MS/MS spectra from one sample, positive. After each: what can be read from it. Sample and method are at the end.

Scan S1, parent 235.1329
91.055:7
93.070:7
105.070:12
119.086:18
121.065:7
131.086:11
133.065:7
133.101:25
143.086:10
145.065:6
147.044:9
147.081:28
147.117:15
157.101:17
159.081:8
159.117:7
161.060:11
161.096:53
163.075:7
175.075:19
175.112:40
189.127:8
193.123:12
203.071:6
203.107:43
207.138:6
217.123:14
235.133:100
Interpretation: Ion formula C14H19O3+; adduct and structure open. (p = 1.00). Eluted at 502 s.
Peak formulas, by exact mass: m/z 235.133 C14H19O3+ precursor; m/z 217.123 C14H17O2+ (loss of H2O); m/z 203.107 C13H15O2+ (loss of CH4O); m/z 193.123 C12H17O2+ (loss of C2H2O); m/z 175.112 C12H15O+ (loss of C2H4O2); m/z 175.075 C11H11O2+ (loss of C3H8O); m/z 163.075 C10H11O2+ (loss of C4H8O); m/z 161.096 C11H13O+ (loss of C3H6O2); m/z 161.060 C10H9O2+ (loss of C4H10O); m/z 159.117 C12H15+ (loss of C2H4O3); m/z 159.081 C11H11O+ (loss of C3H8O2); m/z 157.101 C12H13+ (loss of C2H6O3); m/z 147.117 C11H15+ (loss of C3H4O3); m/z 147.081 C10H11O+ (loss of C4H8O2); m/z 147.044 C9H7O2+ (loss of C5H12O); m/z 145.065 C10H9O+ (loss of C4H10O2); m/z 143.086 C11H11+ (loss of C3H8O3); m/z 133.065 C9H9O+; m/z 131.086 C10H11+; m/z 121.065 C8H9O+; m/z 119.086 C9H11+; m/z 105.070 C8H9+; m/z 93.070 C7H9+; m/z 91.055 C7H7+

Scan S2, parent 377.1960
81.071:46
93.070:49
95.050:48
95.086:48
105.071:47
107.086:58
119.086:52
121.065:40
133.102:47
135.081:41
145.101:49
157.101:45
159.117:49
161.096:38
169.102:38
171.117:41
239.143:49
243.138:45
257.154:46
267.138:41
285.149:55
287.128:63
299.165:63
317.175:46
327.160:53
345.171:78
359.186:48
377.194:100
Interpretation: No confident match or formula. Eluted at 546 s.

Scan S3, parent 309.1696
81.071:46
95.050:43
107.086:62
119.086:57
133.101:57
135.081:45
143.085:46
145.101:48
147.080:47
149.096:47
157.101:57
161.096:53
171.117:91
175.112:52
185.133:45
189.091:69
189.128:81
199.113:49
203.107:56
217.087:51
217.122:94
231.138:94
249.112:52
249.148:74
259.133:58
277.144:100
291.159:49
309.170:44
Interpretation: Ion formula C17H25O5+; adduct and structure open. (p = 1.00). Eluted at 519 s.
Peak formulas, by exact mass: m/z 309.170 C17H25O5+ precursor; m/z 291.159 C17H23O4+ (loss of H2O); m/z 277.144 C16H21O4+ (loss of CH4O); m/z 259.133 C16H19O3+ (loss of CH6O2); m/z 231.138 C15H19O2+ (loss of C2H6O3); m/z 203.107 C13H15O2+; m/z 199.113 C14H15O+; m/z 189.128 C13H17O+; m/z 189.091 C12H13O2+; m/z 185.133 C14H17+; m/z 175.112 C12H15O+; m/z 171.117 C13H15+; m/z 161.096 C11H13O+; m/z 157.101 C12H13+; m/z 149.096 C10H13O+; m/z 147.080 C10H11O+; m/z 143.085 C11H11+; m/z 135.081 C9H11O+; m/z 119.086 C9H11+; m/z 107.086 C8H11+; m/z 95.050 C6H7O+; m/z 81.071 C6H9+

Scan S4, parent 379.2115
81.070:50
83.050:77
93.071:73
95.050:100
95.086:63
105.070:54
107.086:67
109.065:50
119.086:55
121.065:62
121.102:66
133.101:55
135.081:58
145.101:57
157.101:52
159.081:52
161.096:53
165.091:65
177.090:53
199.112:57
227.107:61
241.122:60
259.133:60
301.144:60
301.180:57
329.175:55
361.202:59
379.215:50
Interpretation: Ion formula C21H31O6+; adduct and structure open. (p = 1.00). Eluted at 525 s.
Peak formulas, by exact mass: m/z 379.215 C21H31O6+ precursor; m/z 361.202 C21H29O5+ (loss of H2O); m/z 329.175 C20H25O4+ (loss of CH6O2); m/z 301.144 C18H21O4+ (loss of C3H10O2); m/z 199.112 C14H15O+; m/z 165.091 C10H13O2+; m/z 161.096 C11H13O+; m/z 159.081 C11H11O+; m/z 157.101 C12H13+; m/z 135.081 C9H11O+; m/z 121.102 C9H13+; m/z 121.065 C8H9O+; m/z 119.086 C9H11+; m/z 109.065 C7H9O+; m/z 107.086 C8H11+; m/z 105.070 C8H9+; m/z 95.086 C7H11+; m/z 95.050 C6H7O+; m/z 93.071 C7H9+; m/z 83.050 C5H7O+; m/z 81.070 C6H9+

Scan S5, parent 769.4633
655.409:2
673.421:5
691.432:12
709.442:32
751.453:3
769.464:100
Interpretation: Unassigned. Eluted at 543 s.

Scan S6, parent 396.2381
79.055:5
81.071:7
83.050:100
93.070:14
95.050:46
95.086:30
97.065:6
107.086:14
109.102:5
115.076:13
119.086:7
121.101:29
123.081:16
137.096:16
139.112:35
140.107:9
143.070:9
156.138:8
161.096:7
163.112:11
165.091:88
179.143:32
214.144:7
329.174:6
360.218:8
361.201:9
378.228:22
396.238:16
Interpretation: Ion formula C21H34NO6+; adduct and structure open. (p = 1.00). Eluted at 528 s.
Peak formulas, by exact mass: m/z 396.238 C21H34NO6+ precursor; m/z 378.228 C21H32NO5+ (loss of H2O); m/z 360.218 C21H30NO4+ (loss of 2 H2O); m/z 214.144 C11H20NO3+; m/z 179.143 C12H19O+; m/z 165.091 C10H13O2+; m/z 163.112 C11H15O+; m/z 161.096 C11H13O+; m/z 156.138 C9H18NO+; m/z 143.070 C7H11O3+; m/z 140.107 C8H14NO+; m/z 139.112 C9H15O+; m/z 137.096 C9H13O+; m/z 123.081 C8H11O+; m/z 121.101 C9H13+; m/z 119.086 C9H11+; m/z 115.076 C6H11O2+; m/z 109.102 C8H13+; m/z 107.086 C8H11+; m/z 97.065 C6H9O+; m/z 95.086 C7H11+; m/z 95.050 C6H7O+; m/z 93.070 C7H9+; m/z 83.050 C5H7O+; m/z 81.071 C6H9+; m/z 79.055 C6H7+

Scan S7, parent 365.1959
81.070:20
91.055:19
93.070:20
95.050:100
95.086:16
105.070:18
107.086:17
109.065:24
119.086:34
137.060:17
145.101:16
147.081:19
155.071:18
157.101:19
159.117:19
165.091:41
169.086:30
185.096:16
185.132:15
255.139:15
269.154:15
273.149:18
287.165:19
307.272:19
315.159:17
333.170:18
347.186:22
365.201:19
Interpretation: Ion formula C20H29O6+; adduct and structure open. (p = 1.00). Eluted at 515 s.
Peak formulas, by exact mass: m/z 365.201 C20H29O6+ precursor; m/z 347.186 C20H27O5+ (loss of H2O); m/z 287.165 C18H23O3+ (loss of C2H6O3); m/z 273.149 C17H21O3+ (loss of C3H8O3); m/z 269.154 C18H21O2+ (loss of C2H8O4); m/z 255.139 C17H19O2+; m/z 185.132 C14H17+; m/z 185.096 C13H13O+; m/z 169.086 C9H13O3+; m/z 165.091 C10H13O2+; m/z 159.117 C12H15+; m/z 157.101 C12H13+; m/z 155.071 C8H11O3+; m/z 147.081 C10H11O+; m/z 137.060 C8H9O2+; m/z 119.086 C9H11+; m/z 109.065 C7H9O+; m/z 107.086 C8H11+; m/z 105.070 C8H9+; m/z 95.086 C7H11+; m/z 95.050 C6H7O+; m/z 93.070 C7H9+; m/z 91.055 C7H7+; m/z 81.070 C6H9+

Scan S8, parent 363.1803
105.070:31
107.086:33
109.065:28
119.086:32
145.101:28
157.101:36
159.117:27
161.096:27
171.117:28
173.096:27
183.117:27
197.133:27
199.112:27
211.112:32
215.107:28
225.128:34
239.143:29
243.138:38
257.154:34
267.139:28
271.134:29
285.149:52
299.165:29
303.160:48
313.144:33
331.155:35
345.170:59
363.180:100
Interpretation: Ion formula C20H27O6+; adduct and structure open. (p = 1.00). Eluted at 503 s.
Peak formulas, by exact mass: m/z 363.180 C20H27O6+ precursor; m/z 345.170 C20H25O5+ (loss of H2O); m/z 331.155 C19H23O5+ (loss of CH4O); m/z 313.144 C19H21O4+ (loss of CH6O2); m/z 303.160 C18H23O4+ (loss of C2H4O2); m/z 299.165 C19H23O3+ (loss of CH2O2 + H2O); m/z 285.149 C18H21O3+ (loss of C2H6O3); m/z 271.134 C17H19O3+ (loss of C3H8O3); m/z 267.139 C18H19O2+ (loss of C2H8O4); m/z 257.154 C17H21O2+; m/z 239.143 C17H19O+; m/z 225.128 C16H17O+; m/z 215.107 C14H15O2+; m/z 211.112 C15H15O+; m/z 199.112 C14H15O+; m/z 197.133 C15H17+; m/z 183.117 C14H15+; m/z 173.096 C12H13O+; m/z 171.117 C13H15+; m/z 161.096 C11H13O+; m/z 159.117 C12H15+; m/z 157.101 C12H13+; m/z 119.086 C9H11+; m/z 109.065 C7H9O+; m/z 107.086 C8H11+; m/z 105.070 C8H9+

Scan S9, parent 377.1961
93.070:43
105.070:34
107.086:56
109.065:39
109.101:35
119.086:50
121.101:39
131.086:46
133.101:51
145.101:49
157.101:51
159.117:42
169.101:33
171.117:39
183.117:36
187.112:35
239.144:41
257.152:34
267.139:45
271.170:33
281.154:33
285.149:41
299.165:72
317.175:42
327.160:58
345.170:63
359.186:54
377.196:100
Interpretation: Ion formula C21H29O6+; adduct and structure open. Likely class: Prenol lipids. (p = 1.00). Eluted at 532 s.
Peak formulas, by exact mass: m/z 377.196 C21H29O6+ precursor; m/z 345.170 C20H25O5+ (loss of CH4O); m/z 327.160 C20H23O4+ (loss of CH6O2); m/z 317.175 C19H25O4+ (loss of C2H4O2); m/z 299.165 C19H23O3+ (loss of C2H6O3); m/z 285.149 C18H21O3+ (loss of C3H8O3); m/z 281.154 C19H21O2+ (loss of C2H8O4); m/z 271.170 C18H23O2+; m/z 267.139 C18H19O2+; m/z 239.144 C17H19O+; m/z 187.112 C13H15O+; m/z 183.117 C14H15+; m/z 171.117 C13H15+; m/z 159.117 C12H15+; m/z 157.101 C12H13+; m/z 131.086 C10H11+; m/z 121.101 C9H13+; m/z 119.086 C9H11+; m/z 109.101 C8H13+; m/z 109.065 C7H9O+; m/z 107.086 C8H11+; m/z 105.070 C8H9+; m/z 93.070 C7H9+

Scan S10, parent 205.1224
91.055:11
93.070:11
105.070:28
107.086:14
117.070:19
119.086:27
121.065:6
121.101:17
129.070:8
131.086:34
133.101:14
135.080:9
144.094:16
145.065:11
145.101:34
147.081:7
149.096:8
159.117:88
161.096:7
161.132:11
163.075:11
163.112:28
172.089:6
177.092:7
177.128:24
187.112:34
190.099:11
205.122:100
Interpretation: Ion formula C13H17O2+; adduct and structure open. (p = 1.00). Eluted at 547 s.
Peak formulas, by exact mass: m/z 205.122 C13H17O2+ precursor; m/z 190.099 C12H14O2+•; m/z 187.112 C13H15O+ (loss of H2O); m/z 177.128 C12H17O+ (loss of CO); m/z 177.092 C11H13O2+ (loss of C2H4); m/z 163.112 C11H15O+ (loss of C2H2O); m/z 163.075 C10H11O2+ (loss of C3H6); m/z 161.132 C12H17+ (loss of CO2); m/z 159.117 C12H15+ (loss of CH2O2); m/z 149.096 C10H13O+ (loss of C3H4O); m/z 147.081 C10H11O+ (loss of C3H6O); m/z 145.065 C10H9O+ (loss of C3H8O); m/z 144.094 C11H12+•; m/z 135.080 C9H11O+ (loss of C4H6O); m/z 131.086 C10H11+ (loss of C3H6O2); m/z 129.070 C10H9+ (loss of C3H8O2); m/z 121.101 C9H13+ (loss of C4H4O2); m/z 121.065 C8H9O+ (loss of C5H8O); m/z 119.086 C9H11+ (loss of C4H6O2); m/z 117.070 C9H9+ (loss of C4H8O2); m/z 107.086 C8H11+ (loss of C5H6O2); m/z 105.070 C8H9+; m/z 93.070 C7H9+; m/z 91.055 C7H7+

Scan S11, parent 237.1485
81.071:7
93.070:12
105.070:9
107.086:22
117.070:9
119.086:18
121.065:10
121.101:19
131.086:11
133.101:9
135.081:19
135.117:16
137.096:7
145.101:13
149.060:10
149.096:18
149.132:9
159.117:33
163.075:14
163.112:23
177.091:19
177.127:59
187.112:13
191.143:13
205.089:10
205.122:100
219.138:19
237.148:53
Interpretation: Likely formula C14H20O3 ([M+H]+, ion C14H21O3+). (p = 0.91). Eluted at 521 s.
Peak formulas, by exact mass: m/z 237.148 C14H21O3+ precursor; m/z 205.122 C13H17O2+ (loss of CH4O); m/z 191.143 C13H19O+ (loss of CH2O2); m/z 187.112 C13H15O+ (loss of CH6O2); m/z 177.127 C12H17O+ (loss of C2H4O2); m/z 177.091 C11H13O2+ (loss of C3H8O); m/z 163.112 C11H15O+ (loss of C3H6O2); m/z 163.075 C10H11O2+ (loss of C4H10O); m/z 159.117 C12H15+ (loss of C2H6O3); m/z 149.132 C11H17+ (loss of C3H4O3); m/z 149.096 C10H13O+ (loss of C4H8O2); m/z 149.060 C9H9O2+ (loss of C5H12O); m/z 137.096 C9H13O+; m/z 135.117 C10H15+; m/z 135.081 C9H11O+; m/z 131.086 C10H11+; m/z 121.101 C9H13+; m/z 121.065 C8H9O+; m/z 119.086 C9H11+; m/z 117.070 C9H9+; m/z 107.086 C8H11+; m/z 105.070 C8H9+; m/z 93.070 C7H9+; m/z 81.071 C6H9+

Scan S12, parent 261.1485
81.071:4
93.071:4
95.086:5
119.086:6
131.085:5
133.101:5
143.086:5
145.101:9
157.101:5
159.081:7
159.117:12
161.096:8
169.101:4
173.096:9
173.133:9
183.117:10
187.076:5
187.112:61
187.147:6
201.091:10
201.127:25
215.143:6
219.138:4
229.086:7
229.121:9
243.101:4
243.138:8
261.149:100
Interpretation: Ion formula C16H21O3+; adduct and structure open. (p = 1.00). Eluted at 527 s.
Peak formulas, by exact mass: m/z 261.149 C16H21O3+ precursor; m/z 219.138 C14H19O2+ (loss of C2H2O); m/z 215.143 C15H19O+ (loss of CH2O2); m/z 201.127 C14H17O+ (loss of C2H4O2); m/z 201.091 C13H13O2+ (loss of C3H8O); m/z 187.112 C13H15O+ (loss of C3H6O2); m/z 187.076 C12H11O2+ (loss of C4H10O); m/z 183.117 C14H15+ (loss of C2H6O3); m/z 173.133 C13H17+ (loss of C3H4O3); m/z 173.096 C12H13O+ (loss of C4H8O2); m/z 169.101 C13H13+ (loss of C3H8O3); m/z 161.096 C11H13O+; m/z 159.117 C12H15+; m/z 159.081 C11H11O+; m/z 157.101 C12H13+; m/z 143.086 C11H11+; m/z 131.085 C10H11+; m/z 119.086 C9H11+; m/z 95.086 C7H11+; m/z 93.071 C7H9+; m/z 81.071 C6H9+

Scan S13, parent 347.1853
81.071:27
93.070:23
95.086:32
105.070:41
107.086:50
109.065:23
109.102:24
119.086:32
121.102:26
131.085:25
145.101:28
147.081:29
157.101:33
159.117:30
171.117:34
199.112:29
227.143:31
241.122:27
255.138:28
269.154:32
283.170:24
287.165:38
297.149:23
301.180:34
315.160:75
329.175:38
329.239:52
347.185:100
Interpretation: Ion formula C20H27O5+; adduct and structure open. (p = 1.00). Eluted at 549 s.
Peak formulas, by exact mass: m/z 347.185 C20H27O5+ precursor; m/z 315.160 C19H23O4+ (loss of CH4O); m/z 297.149 C19H21O3+ (loss of CH6O2); m/z 287.165 C18H23O3+ (loss of C2H4O2); m/z 283.170 C19H23O2+ (loss of CH2O2 + H2O); m/z 269.154 C18H21O2+ (loss of C2H6O3); m/z 255.138 C17H19O2+ (loss of C3H8O3); m/z 227.143 C16H19O+; m/z 199.112 C14H15O+; m/z 171.117 C13H15+; m/z 159.117 C12H15+; m/z 157.101 C12H13+; m/z 147.081 C10H11O+; m/z 131.085 C10H11+; m/z 121.102 C9H13+; m/z 119.086 C9H11+; m/z 109.102 C8H13+; m/z 109.065 C7H9O+; m/z 107.086 C8H11+; m/z 105.070 C8H9+; m/z 95.086 C7H11+; m/z 93.070 C7H9+; m/z 81.071 C6H9+

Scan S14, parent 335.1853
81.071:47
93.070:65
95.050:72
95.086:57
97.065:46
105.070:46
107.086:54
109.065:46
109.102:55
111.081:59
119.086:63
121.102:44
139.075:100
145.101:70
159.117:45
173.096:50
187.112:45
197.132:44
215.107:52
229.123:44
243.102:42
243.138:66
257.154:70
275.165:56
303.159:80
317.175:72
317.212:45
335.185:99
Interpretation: Ion formula C19H27O5+; adduct and structure open. (p = 1.00). Eluted at 541 s.
Peak formulas, by exact mass: m/z 335.185 C19H27O5+ precursor; m/z 275.165 C17H23O3+ (loss of C2H4O2); m/z 243.138 C16H19O2+ (loss of C3H8O3); m/z 229.123 C15H17O2+; m/z 215.107 C14H15O2+; m/z 197.132 C15H17+; m/z 187.112 C13H15O+; m/z 173.096 C12H13O+; m/z 159.117 C12H15+; m/z 139.075 C8H11O2+; m/z 121.102 C9H13+; m/z 119.086 C9H11+; m/z 111.081 C7H11O+; m/z 109.102 C8H13+; m/z 109.065 C7H9O+; m/z 107.086 C8H11+; m/z 105.070 C8H9+; m/z 97.065 C6H9O+; m/z 95.086 C7H11+; m/z 95.050 C6H7O+; m/z 93.070 C7H9+; m/z 81.071 C6H9+

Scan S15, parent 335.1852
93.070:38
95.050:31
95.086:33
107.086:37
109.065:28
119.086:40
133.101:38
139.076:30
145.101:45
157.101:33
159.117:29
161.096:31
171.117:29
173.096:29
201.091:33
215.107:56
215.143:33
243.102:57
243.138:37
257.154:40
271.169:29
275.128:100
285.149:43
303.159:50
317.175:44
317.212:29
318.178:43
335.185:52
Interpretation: Ion formula C19H27O5+; adduct and structure open. (p = 0.99). Eluted at 547 s.
Peak formulas, by exact mass: m/z 335.185 C19H27O5+ precursor; m/z 285.149 C18H21O3+ (loss of CH6O2); m/z 275.128 C16H19O4+ (loss of C3H8O); m/z 257.154 C17H21O2+ (loss of C2H6O3); m/z 215.107 C14H15O2+; m/z 201.091 C13H13O2+; m/z 173.096 C12H13O+; m/z 171.117 C13H15+; m/z 161.096 C11H13O+; m/z 159.117 C12H15+; m/z 157.101 C12H13+; m/z 139.076 C8H11O2+; m/z 119.086 C9H11+; m/z 109.065 C7H9O+; m/z 107.086 C8H11+; m/z 95.086 C7H11+; m/z 95.050 C6H7O+; m/z 93.070 C7H9+

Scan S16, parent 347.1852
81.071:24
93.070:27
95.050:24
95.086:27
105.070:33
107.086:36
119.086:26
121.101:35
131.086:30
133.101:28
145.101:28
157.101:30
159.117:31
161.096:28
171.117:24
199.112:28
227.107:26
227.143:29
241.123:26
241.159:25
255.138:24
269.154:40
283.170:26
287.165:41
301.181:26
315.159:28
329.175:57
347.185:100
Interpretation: Ion formula C20H27O5+; adduct and structure open. (p = 1.00). Eluted at 517 s.
Peak formulas, by exact mass: m/z 347.185 C20H27O5+ precursor; m/z 329.175 C20H25O4+ (loss of H2O); m/z 315.159 C19H23O4+ (loss of CH4O); m/z 301.181 C19H25O3+ (loss of CH2O2); m/z 287.165 C18H23O3+ (loss of C2H4O2); m/z 283.170 C19H23O2+ (loss of CH2O2 + H2O); m/z 269.154 C18H21O2+ (loss of C2H6O3); m/z 255.138 C17H19O2+ (loss of C3H8O3); m/z 241.123 C16H17O2+; m/z 227.107 C15H15O2+; m/z 199.112 C14H15O+; m/z 171.117 C13H15+; m/z 161.096 C11H13O+; m/z 159.117 C12H15+; m/z 157.101 C12H13+; m/z 131.086 C10H11+; m/z 121.101 C9H13+; m/z 119.086 C9H11+; m/z 107.086 C8H11+; m/z 105.070 C8H9+; m/z 95.086 C7H11+; m/z 95.050 C6H7O+; m/z 93.070 C7H9+; m/z 81.071 C6H9+

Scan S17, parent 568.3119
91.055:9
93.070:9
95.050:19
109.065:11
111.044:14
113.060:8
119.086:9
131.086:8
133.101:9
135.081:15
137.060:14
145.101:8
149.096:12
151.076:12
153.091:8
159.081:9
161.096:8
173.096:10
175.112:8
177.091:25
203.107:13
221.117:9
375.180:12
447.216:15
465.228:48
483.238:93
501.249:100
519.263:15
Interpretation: Likely formula C29H42O10 ([M+NH4]+, ion C29H46NO10+). (p = 0.96). Eluted at 516 s.
Peak formulas, by exact mass: m/z 519.263 C28H39O9+ (loss of CH7NO); m/z 501.249 C28H37O8+ (loss of CH9NO2); m/z 221.117 C13H17O3+; m/z 203.107 C13H15O2+; m/z 177.091 C11H13O2+; m/z 175.112 C12H15O+; m/z 173.096 C12H13O+; m/z 161.096 C11H13O+; m/z 159.081 C11H11O+; m/z 153.091 C9H13O2+; m/z 151.076 C9H11O2+; m/z 149.096 C10H13O+; m/z 137.060 C8H9O2+; m/z 135.081 C9H11O+; m/z 131.086 C10H11+; m/z 119.086 C9H11+; m/z 113.060 C6H9O2+; m/z 111.044 C6H7O2+; m/z 109.065 C7H9O+; m/z 95.050 C6H7O+; m/z 93.070 C7H9+; m/z 91.055 C7H7+

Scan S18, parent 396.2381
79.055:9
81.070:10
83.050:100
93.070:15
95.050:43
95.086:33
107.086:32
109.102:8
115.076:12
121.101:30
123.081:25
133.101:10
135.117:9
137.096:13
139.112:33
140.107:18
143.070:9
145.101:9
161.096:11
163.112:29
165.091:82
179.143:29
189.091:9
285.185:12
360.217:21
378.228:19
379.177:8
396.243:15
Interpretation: Ion formula C21H34NO6+; adduct and structure open. (p = 1.00). Eluted at 494 s.
Peak formulas, by exact mass: m/z 396.243 C21H34NO6+ precursor; m/z 378.228 C21H32NO5+ (loss of H2O); m/z 189.091 C12H13O2+; m/z 179.143 C12H19O+; m/z 165.091 C10H13O2+; m/z 163.112 C11H15O+; m/z 161.096 C11H13O+; m/z 143.070 C7H11O3+; m/z 140.107 C8H14NO+; m/z 139.112 C9H15O+; m/z 137.096 C9H13O+; m/z 135.117 C10H15+; m/z 123.081 C8H11O+; m/z 121.101 C9H13+; m/z 115.076 C6H11O2+; m/z 109.102 C8H13+; m/z 107.086 C8H11+; m/z 95.086 C7H11+; m/z 95.050 C6H7O+; m/z 93.070 C7H9+; m/z 83.050 C5H7O+; m/z 81.070 C6H9+; m/z 79.055 C6H7+

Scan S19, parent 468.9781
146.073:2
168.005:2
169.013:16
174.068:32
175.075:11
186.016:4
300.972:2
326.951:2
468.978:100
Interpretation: Not annotated. Eluted at 504 s.

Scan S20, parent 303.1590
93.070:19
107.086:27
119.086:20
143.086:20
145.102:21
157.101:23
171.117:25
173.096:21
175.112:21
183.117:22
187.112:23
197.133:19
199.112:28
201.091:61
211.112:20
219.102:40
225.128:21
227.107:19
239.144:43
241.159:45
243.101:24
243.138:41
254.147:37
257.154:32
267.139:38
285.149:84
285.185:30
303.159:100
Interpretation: Ion formula C18H23O4+; adduct and structure open. (p = 1.00). Eluted at 520 s.
Peak formulas, by exact mass: m/z 303.159 C18H23O4+ precursor; m/z 285.149 C18H21O3+ (loss of H2O); m/z 267.139 C18H19O2+ (loss of 2 H2O); m/z 257.154 C17H21O2+ (loss of CH2O2); m/z 243.138 C16H19O2+ (loss of C2H4O2); m/z 241.159 C17H21O+ (loss of CH2O3); m/z 239.144 C17H19O+ (loss of CH2O2 + H2O); m/z 227.107 C15H15O2+ (loss of C3H8O2); m/z 225.128 C16H17O+ (loss of C2H6O3); m/z 219.102 C13H15O3+ (loss of C5H8O); m/z 211.112 C15H15O+ (loss of C3H8O3); m/z 201.091 C13H13O2+; m/z 199.112 C14H15O+; m/z 197.133 C15H17+; m/z 187.112 C13H15O+; m/z 183.117 C14H15+; m/z 175.112 C12H15O+; m/z 173.096 C12H13O+; m/z 171.117 C13H15+; m/z 157.101 C12H13+; m/z 143.086 C11H11+; m/z 119.086 C9H11+; m/z 107.086 C8H11+; m/z 93.070 C7H9+

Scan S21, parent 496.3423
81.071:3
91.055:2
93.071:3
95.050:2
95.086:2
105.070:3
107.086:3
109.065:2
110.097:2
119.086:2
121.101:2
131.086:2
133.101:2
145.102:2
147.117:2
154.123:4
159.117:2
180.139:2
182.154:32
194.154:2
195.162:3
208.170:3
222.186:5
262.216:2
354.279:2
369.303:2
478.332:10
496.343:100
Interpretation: Ion formula C31H46NO4+; adduct and structure open. (p = 0.97). Eluted at 507 s.
Peak formulas, by exact mass: m/z 496.343 C31H46NO4+ precursor; m/z 222.186 C14H24NO+; m/z 208.170 C13H22NO+; m/z 194.154 C12H20NO+; m/z 182.154 C11H20NO+; m/z 180.139 C11H18NO+; m/z 159.117 C12H15+; m/z 154.123 C9H16NO+; m/z 147.117 C11H15+; m/z 131.086 C10H11+; m/z 121.101 C9H13+; m/z 119.086 C9H11+; m/z 110.097 C7H12N+; m/z 109.065 C7H9O+; m/z 107.086 C8H11+; m/z 105.070 C8H9+; m/z 95.086 C7H11+; m/z 95.050 C6H7O+; m/z 93.071 C7H9+; m/z 91.055 C7H7+; m/z 81.071 C6H9+

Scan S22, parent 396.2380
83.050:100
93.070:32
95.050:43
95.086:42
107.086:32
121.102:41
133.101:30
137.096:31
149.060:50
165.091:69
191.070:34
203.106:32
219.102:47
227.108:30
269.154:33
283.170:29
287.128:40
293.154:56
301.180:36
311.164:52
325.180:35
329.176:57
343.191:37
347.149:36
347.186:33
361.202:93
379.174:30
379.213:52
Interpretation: Likely formula C21H30O6 ([M+NH4]+, ion C21H34NO6+). (p = 0.99). Eluted at 522 s.
Peak formulas, by exact mass: m/z 379.213 C21H31O6+ (loss of NH3); m/z 361.202 C21H29O5+ (loss of H2O + NH3); m/z 347.186 C20H27O5+ (loss of CH7NO); m/z 343.191 C21H27O4+ (loss of 2 H2O + NH3); m/z 329.176 C20H25O4+ (loss of CH9NO2); m/z 301.180 C19H25O3+ (loss of C2H9NO3); m/z 283.170 C19H23O2+; m/z 269.154 C18H21O2+; m/z 219.102 C13H15O3+; m/z 191.070 C11H11O3+; m/z 165.091 C10H13O2+; m/z 149.060 C9H9O2+; m/z 137.096 C9H13O+; m/z 121.102 C9H13+; m/z 107.086 C8H11+; m/z 95.086 C7H11+; m/z 95.050 C6H7O+; m/z 93.070 C7H9+; m/z 83.050 C5H7O+

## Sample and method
Source given for the study: environmental samples
Instrument: Q Exactive
Sample: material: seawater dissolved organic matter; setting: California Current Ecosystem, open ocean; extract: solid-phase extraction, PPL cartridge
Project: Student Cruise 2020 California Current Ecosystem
Keywords: DOM, Ocean, CCE
